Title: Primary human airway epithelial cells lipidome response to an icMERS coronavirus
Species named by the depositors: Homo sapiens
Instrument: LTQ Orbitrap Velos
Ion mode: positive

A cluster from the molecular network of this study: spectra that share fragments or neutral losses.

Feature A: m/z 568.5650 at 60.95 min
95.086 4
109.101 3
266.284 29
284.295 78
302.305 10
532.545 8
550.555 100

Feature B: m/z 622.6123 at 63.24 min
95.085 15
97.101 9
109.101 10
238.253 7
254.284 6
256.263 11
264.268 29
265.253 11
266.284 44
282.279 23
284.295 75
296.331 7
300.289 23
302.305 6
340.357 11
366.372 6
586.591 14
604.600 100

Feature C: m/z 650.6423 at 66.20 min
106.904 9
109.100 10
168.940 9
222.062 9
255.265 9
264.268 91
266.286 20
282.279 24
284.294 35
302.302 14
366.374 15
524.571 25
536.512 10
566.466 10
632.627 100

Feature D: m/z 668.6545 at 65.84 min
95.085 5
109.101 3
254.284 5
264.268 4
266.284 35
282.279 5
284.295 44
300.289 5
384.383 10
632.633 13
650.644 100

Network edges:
D vs A: delta m/z 100.090, +C6H12O
D vs B: delta m/z 46.042, +C2H6O
D vs C: delta m/z 18.012, +H2O

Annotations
D: C42H86NO4+; most likely C42H85NO4 as [M+H]+. No structure assigned.
A: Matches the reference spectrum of Cer 36:0;O2: C36H73NO3, ion [M+H]+.
B: Peaks explained: 604.600 C40H78NO2+, 300.289 C18H38NO2+, 284.295 C18H38NO+, 282.279 C18H36NO+, 266.284 C18H36N+, 264.268 C18H34N+. The ion is C40H80NO3+. Likely class: Sphingolipids.
C: Cer 18:1;O2/24:0, C42H83NO3, [M+H]+; ceramide by its class-specific fragments.
